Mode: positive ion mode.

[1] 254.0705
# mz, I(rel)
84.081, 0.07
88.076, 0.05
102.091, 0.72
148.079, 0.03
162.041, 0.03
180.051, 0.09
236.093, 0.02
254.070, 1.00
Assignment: Formula only (level 4): ion C9H12N5O2S+; adduct uncertain. Retention time: 0.7 min.
Peaks:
- 254.070 = precursor
- 180.051 = C6H6N5O2+ loss of C3H6S
- 84.081 = C5H10N+

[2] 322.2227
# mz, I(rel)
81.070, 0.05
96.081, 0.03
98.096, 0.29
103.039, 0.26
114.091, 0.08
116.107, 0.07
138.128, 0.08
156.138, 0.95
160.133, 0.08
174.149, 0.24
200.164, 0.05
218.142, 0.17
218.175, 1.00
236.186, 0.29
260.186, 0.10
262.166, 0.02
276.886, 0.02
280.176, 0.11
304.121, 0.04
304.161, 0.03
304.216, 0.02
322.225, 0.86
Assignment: Unknown. Retention time: 3.7 min.

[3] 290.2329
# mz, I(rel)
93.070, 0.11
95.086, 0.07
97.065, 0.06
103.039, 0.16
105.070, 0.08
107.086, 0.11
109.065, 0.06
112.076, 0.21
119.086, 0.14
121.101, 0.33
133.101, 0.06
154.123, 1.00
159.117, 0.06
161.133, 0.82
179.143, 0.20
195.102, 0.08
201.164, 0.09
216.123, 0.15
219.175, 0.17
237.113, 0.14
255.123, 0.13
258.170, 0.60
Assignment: Composition C15H32NO4+; not identified further. (p = 0.97). Retention time: 4.4 min.
Peaks:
- 219.175 = C15H23O+ loss of H9NO3
- 201.164 = C15H21+ loss of H11NO4
- 179.143 = C12H19O+
- 161.133 = C12H17+
- 159.117 = C12H15+
- 154.123 = C9H16NO+
- 133.101 = C10H13+
- 121.101 = C9H13+
- 119.086 = C9H11+
- 109.065 = C7H9O+
- 107.086 = C8H11+
- 105.070 = C8H9+
- 103.039 = C4H7O3+
- 97.065 = C6H9O+
- 95.086 = C7H11+
- 93.070 = C7H9+

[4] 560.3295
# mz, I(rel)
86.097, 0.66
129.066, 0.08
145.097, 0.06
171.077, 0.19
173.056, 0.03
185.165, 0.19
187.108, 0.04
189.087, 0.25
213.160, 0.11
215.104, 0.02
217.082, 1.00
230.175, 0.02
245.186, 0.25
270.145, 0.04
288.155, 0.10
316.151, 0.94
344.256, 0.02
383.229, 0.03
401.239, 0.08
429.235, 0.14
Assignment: Ion C25H46N5O9+, likely [M+H]+ of C25H45N5O9; structure open. Class: Carboxylic acids and derivatives. (p = 1.00). Retention time: 4.6 min.
Peaks:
- 429.235 = C19H33N4O7+
- 401.239 = C18H33N4O6+
- 316.151 = C13H22N3O6+
- 288.155 = C12H22N3O5+
- 270.145 = C12H20N3O4+
- 245.186 = C12H25N2O3+
- 217.082 = C8H13N2O5+
- 213.160 = C11H21N2O2+
- 189.087 = C7H13N2O4+
- 185.165 = C10H21N2O+
- 171.077 = C7H11N2O3+
- 145.097 = C6H13N2O2+
- 129.066 = C5H9N2O2+
- 86.097 = C5H12N+

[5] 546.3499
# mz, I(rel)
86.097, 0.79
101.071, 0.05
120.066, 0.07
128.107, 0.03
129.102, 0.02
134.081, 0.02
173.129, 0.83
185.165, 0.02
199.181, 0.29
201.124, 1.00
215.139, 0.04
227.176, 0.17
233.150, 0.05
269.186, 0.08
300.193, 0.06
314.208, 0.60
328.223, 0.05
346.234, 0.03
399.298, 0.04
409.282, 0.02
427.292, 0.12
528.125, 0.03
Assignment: Ion C25H48N5O8+, likely [M+H]+ of C25H47N5O8; structure open. Class: Carboxylic acids and derivatives. (p = 1.00). Retention time: 4.8 min.
Peaks:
- 427.292 = C21H39N4O5+
- 328.223 = C16H30N3O4+
- 314.208 = C15H28N3O4+
- 300.193 = C14H26N3O4+
- 269.186 = C14H25N2O3+
- 233.150 = C10H21N2O4+
- 227.176 = C12H23N2O2+
- 201.124 = C9H17N2O3+
- 199.181 = C11H23N2O+
- 173.129 = C8H17N2O2+
- 120.066 = C4H10NO3+
- 101.071 = C4H9N2O+
- 86.097 = C5H12N+

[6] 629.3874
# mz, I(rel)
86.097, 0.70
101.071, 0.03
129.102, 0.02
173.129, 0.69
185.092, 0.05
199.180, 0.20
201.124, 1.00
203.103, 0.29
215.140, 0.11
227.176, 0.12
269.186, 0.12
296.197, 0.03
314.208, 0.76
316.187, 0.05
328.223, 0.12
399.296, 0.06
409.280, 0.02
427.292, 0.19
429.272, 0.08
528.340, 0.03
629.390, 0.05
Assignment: Ion C29H53N6O9+, likely [M+H]+ of C29H52N6O9; structure open. (p = 0.95). Retention time: 5.0 min.
Peaks:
- 629.390 = precursor
- 429.272 = C20H37N4O6+
- 427.292 = C21H39N4O5+
- 399.296 = C20H39N4O4+
- 328.223 = C16H30N3O4+
- 316.187 = C14H26N3O5+
- 314.208 = C15H28N3O4+
- 269.186 = C14H25N2O3+
- 227.176 = C12H23N2O2+
- 215.140 = C10H19N2O3+
- 203.103 = C8H15N2O4+
- 201.124 = C9H17N2O3+
- 199.180 = C11H23N2O+
- 185.092 = C8H13N2O3+
- 173.129 = C8H17N2O2+
- 86.097 = C5H12N+

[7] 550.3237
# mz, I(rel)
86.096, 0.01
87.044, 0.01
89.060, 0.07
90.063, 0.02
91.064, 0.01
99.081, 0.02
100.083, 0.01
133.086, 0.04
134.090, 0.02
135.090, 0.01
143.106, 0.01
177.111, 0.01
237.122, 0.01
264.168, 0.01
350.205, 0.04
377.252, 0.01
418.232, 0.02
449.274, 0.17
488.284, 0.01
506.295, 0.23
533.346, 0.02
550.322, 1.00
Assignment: Ion C25H45N5NaO7+, likely [M+Na]+ of C25H45N5O7; structure open. (p = 0.97). Retention time: 5.3 min.
Peaks:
- 550.322 = precursor
- 506.295 = C23H41N5NaO6+ loss of C2H4O
- 488.284 = C23H39N5NaO5+ loss of C2H6O2
- 449.274 = C21H38N4NaO5+
- 418.232 = C20H33N3NaO5+
- 350.205 = C16H29N3NaO4+
- 237.122 = C10H18N2NaO3+
- 99.081 = C6H11O+
- 87.044 = C4H7O2+

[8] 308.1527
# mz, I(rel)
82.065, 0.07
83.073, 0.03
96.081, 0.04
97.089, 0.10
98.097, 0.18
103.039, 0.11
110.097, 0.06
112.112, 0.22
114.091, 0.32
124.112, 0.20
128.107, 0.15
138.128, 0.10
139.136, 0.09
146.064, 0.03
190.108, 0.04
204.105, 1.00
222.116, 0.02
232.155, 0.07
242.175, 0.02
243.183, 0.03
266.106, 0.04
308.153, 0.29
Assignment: Tentative composition C13H26NO5S+. This ion alone may not settle the call. (p = 0.75). Retention time: 6.0 min.
Peaks:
- 308.153 = precursor
- 232.155 = C11H22NO4+ loss of C2H4OS
- 204.105 = C9H18NO2S+
- 138.128 = C9H16N+
- 128.107 = C7H14NO+
- 124.112 = C8H14N+
- 114.091 = C6H12NO+
- 112.112 = C7H14N+
- 110.097 = C7H12N+
- 103.039 = C4H7O3+
- 98.097 = C6H12N+
- 96.081 = C6H10N+
- 82.065 = C5H8N+

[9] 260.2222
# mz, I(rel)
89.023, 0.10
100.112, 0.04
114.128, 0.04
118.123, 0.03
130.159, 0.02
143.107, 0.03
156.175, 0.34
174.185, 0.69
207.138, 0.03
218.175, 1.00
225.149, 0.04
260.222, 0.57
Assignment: Composition C14H30NO3+; not identified further. (p = 0.96). Retention time: 6.1 min.
Peaks:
- 260.222 = precursor
- 218.175 = C11H24NO3+ loss of C3H6
- 174.185 = C10H24NO+ loss of C4H6O2
- 156.175 = C10H22N+
- 100.112 = C6H14N+
- 89.023 = C3H5O3+

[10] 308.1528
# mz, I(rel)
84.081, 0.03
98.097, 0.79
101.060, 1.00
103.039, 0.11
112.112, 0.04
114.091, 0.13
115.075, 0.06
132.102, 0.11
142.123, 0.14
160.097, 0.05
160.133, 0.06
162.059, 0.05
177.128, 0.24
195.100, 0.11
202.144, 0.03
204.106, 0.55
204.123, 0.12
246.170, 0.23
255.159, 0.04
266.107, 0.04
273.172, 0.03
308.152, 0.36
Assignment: The ion is best explained as C13H26NO5S+. Retention time: 6.6 min.
Peaks:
- 308.152 = precursor
- 266.107 = C10H20NO5S+ loss of C3H6
- 246.170 = C12H24NO4+ loss of CH2OS
- 204.123 = C9H18NO4+
- 204.106 = C9H18NO2S+
- 177.128 = C12H17O+
- 162.059 = C6H12NO2S+
- 160.133 = C8H18NO2+
- 160.097 = C7H14NO3+
- 142.123 = C8H16NO+
- 132.102 = C6H14NO2+
- 115.075 = C6H11O2+
- 114.091 = C6H12NO+
- 103.039 = C4H7O3+
- 101.060 = C5H9O2+
- 98.097 = C6H12N+

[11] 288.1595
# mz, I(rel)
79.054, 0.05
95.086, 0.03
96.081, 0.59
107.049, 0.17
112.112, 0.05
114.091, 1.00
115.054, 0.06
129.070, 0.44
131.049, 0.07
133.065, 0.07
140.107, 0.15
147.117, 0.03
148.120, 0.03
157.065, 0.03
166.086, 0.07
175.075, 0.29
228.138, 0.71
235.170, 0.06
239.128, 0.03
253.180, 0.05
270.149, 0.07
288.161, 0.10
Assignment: Composition C17H22NO3+; not identified further. (p = 1.00). Retention time: 7.4 min.
Peaks:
- 288.161 = precursor
- 270.149 = C17H20NO2+ loss of H2O
- 228.138 = C15H18NO+ loss of C2H4O2
- 175.075 = C11H11O2+
- 166.086 = C9H12NO2+
- 140.107 = C8H14NO+
- 133.065 = C9H9O+
- 131.049 = C9H7O+
- 129.070 = C10H9+
- 115.054 = C9H7+
- 114.091 = C6H12NO+
- 112.112 = C7H14N+
- 107.049 = C7H7O+
- 96.081 = C6H10N+
- 79.054 = C6H7+

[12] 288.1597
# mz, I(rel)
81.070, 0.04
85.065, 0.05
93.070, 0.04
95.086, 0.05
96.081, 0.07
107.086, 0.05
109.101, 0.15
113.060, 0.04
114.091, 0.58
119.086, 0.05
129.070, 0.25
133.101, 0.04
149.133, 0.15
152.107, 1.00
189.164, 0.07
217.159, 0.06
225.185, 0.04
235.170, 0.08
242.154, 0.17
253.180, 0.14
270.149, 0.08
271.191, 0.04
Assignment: Composition C17H22NO3+; not identified further. (p = 0.99). Retention time: 7.8 min.
Peaks:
- 270.149 = C17H20NO2+ loss of H2O
- 242.154 = C16H20NO+ loss of CH2O2
- 217.159 = C15H21O+ loss of C2HNO2
- 189.164 = C14H21+ loss of C3HNO3
- 152.107 = C9H14NO+
- 149.133 = C11H17+
- 129.070 = C10H9+
- 119.086 = C9H11+
- 114.091 = C6H12NO+
- 113.060 = C6H9O2+
- 109.101 = C8H13+
- 107.086 = C8H11+
- 96.081 = C6H10N+
- 95.086 = C7H11+
- 85.065 = C5H9O+

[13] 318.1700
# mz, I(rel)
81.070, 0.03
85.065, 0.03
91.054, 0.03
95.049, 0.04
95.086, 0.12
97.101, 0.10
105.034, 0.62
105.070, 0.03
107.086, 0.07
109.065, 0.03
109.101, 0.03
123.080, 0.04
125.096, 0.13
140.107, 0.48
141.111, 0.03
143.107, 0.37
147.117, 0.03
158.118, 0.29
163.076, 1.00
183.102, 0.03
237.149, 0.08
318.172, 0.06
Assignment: Composition C18H24NO4+; not identified further. (p = 0.99). Retention time: 8.0 min.
Peaks:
- 318.172 = precursor
- 237.149 = C14H21O3+ loss of C4H3NO
- 163.076 = C10H11O2+
- 158.118 = C8H16NO2+
- 143.107 = C8H15O2+
- 125.096 = C8H13O+
- 107.086 = C8H11+
- 105.034 = C7H5O+
- 97.101 = C7H13+
- 95.086 = C7H11+
- 95.049 = C6H7O+

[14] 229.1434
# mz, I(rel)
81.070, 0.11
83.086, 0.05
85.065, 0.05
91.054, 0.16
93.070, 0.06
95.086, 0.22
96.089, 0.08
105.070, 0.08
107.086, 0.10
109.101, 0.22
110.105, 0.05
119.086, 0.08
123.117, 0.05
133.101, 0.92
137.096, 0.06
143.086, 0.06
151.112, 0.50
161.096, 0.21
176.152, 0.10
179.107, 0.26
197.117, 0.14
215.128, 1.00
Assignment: Level 3: related to the [M+H]+ ion of 10-Methoxy-10-oxodecanoic acid, COC(=O)CCCCCCCCC(=O)O, with +C (+12.0000 Da). (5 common, 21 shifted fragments) Formula C12H20O4, [M+H]+. The link is tentative. Retention time: 8.1 min.
Peaks:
- 215.128 = C11H19O4+ loss of CH2
- 197.117 = C11H17O3+ loss of CH4O
- 179.107 = C11H15O2+ loss of CH6O2
- 161.096 = C11H13O+ loss of CH8O3
- 151.112 = C10H15O+ loss of C2H6O3
- 143.086 = C11H11+ loss of CH10O4
- 133.101 = C10H13+ loss of C2H8O4
- 123.117 = C9H15+
- 119.086 = C9H11+
- 109.101 = C8H13+
- 107.086 = C8H11+
- 105.070 = C8H9+
- 95.086 = C7H11+
- 93.070 = C7H9+
- 91.054 = C7H7+
- 85.065 = C5H9O+
- 83.086 = C6H11+
- 81.070 = C6H9+

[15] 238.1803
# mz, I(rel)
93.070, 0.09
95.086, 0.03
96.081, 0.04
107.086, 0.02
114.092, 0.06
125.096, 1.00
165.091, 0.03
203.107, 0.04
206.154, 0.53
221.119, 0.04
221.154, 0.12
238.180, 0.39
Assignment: Tentative composition C14H24NO2+. (p = 0.75). Retention time: 8.4 min.
Peaks:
- 238.180 = precursor
- 221.154 = C14H21O2+ loss of NH3
- 206.154 = C13H20NO+ loss of CH4O
- 125.096 = C8H13O+
- 114.092 = C6H12NO+
- 96.081 = C6H10N+
- 93.070 = C7H9+

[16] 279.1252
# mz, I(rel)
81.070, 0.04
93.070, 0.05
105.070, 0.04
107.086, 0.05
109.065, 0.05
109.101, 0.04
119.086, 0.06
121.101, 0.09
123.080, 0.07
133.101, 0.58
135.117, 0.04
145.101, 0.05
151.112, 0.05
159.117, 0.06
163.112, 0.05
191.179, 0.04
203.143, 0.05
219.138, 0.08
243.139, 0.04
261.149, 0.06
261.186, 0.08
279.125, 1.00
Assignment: Ion C11H20N4NaOS+, likely [M+Na]+ of C11H20N4OS; structure open. This ion alone may not settle the call. (p = 0.92). Retention time: 8.4 min.
Peaks:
- 279.125 = precursor
- 123.080 = C8H11O+
- 121.101 = C9H13+
- 119.086 = C9H11+
- 109.101 = C8H13+
- 109.065 = C7H9O+
- 107.086 = C8H11+
- 105.070 = C8H9+
- 93.070 = C7H9+
- 81.070 = C6H9+

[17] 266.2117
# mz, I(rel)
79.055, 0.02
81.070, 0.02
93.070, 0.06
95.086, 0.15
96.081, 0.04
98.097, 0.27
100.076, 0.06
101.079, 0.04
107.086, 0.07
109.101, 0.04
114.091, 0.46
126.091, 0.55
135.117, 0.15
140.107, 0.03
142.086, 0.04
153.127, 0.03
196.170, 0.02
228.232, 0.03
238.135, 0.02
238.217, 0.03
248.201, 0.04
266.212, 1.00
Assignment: Composition C16H28NO2+; not identified further. (p = 0.95). Retention time: 9.0 min.
Peaks:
- 266.212 = precursor
- 248.201 = C16H26NO+ loss of H2O
- 238.217 = C15H28NO+ loss of CO
- 153.127 = C10H17O+
- 142.086 = C7H12NO2+
- 140.107 = C8H14NO+
- 135.117 = C10H15+
- 126.091 = C7H12NO+
- 114.091 = C6H12NO+
- 109.101 = C8H13+
- 107.086 = C8H11+
- 100.076 = C5H10NO+
- 98.097 = C6H12N+
- 96.081 = C6H10N+
- 95.086 = C7H11+
- 93.070 = C7H9+
- 81.070 = C6H9+

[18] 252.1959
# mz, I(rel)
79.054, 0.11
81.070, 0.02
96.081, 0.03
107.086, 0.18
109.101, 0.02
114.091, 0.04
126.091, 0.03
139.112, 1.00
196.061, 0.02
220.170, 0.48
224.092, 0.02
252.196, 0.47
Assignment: Composition C15H26NO2+; not identified further. (p = 1.00). Retention time: 9.3 min.
Peaks:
- 252.196 = precursor
- 220.170 = C14H22NO+ loss of CH4O
- 139.112 = C9H15O+
- 114.091 = C6H12NO+
- 107.086 = C8H11+
- 79.054 = C6H7+

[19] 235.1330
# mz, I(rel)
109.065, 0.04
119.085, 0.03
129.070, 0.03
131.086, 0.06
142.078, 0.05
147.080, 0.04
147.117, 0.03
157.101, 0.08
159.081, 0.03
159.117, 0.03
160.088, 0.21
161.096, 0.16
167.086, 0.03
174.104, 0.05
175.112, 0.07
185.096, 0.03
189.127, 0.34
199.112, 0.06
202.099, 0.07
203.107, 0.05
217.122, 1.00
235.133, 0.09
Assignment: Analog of Atractylenolide II (C=C1CCCC2(C)CC3OC(=O)C(C)=C3CC12); mass difference +1.9793, +O -CH2. 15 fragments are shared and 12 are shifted. So [M+H]+ of C14H18O3. The formula is firmer than the structure. Retention time: 9.6 min.
Peaks:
- 235.133 = precursor
- 217.122 = C14H17O2+ loss of H2O
- 199.112 = C14H15O+ loss of 2 H2O
- 189.127 = C13H17O+ loss of CH2O2
- 185.096 = C13H13O+ loss of CH6O2
- 175.112 = C12H15O+ loss of C2H4O2
- 167.086 = C13H11+ loss of CH8O3
- 161.096 = C11H13O+ loss of C3H6O2
- 159.117 = C12H15+ loss of C2H4O3
- 159.081 = C11H11O+ loss of C3H8O2
- 157.101 = C12H13+ loss of C2H6O3
- 147.117 = C11H15+ loss of C3H4O3
- 147.080 = C10H11O+ loss of C4H8O2
- 131.086 = C10H11+
- 129.070 = C10H9+
- 119.085 = C9H11+
- 109.065 = C7H9O+

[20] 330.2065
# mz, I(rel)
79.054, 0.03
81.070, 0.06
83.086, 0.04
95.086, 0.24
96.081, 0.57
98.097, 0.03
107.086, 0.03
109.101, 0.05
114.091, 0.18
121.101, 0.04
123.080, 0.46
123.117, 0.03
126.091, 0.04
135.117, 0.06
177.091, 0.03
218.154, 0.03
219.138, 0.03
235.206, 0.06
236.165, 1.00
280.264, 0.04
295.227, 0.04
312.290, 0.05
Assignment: Composition C20H28NO3+; not identified further. (p = 0.99). Retention time: 10.2 min.
Peaks:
- 236.165 = C14H22NO2+ loss of C6H6O
- 135.117 = C10H15+
- 126.091 = C7H12NO+
- 123.080 = C8H11O+
- 121.101 = C9H13+
- 114.091 = C6H12NO+
- 109.101 = C8H13+
- 96.081 = C6H10N+
- 95.086 = C7H11+
- 81.070 = C6H9+

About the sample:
Source given for the study: environmental samples
MS platform: Q Exactive
Study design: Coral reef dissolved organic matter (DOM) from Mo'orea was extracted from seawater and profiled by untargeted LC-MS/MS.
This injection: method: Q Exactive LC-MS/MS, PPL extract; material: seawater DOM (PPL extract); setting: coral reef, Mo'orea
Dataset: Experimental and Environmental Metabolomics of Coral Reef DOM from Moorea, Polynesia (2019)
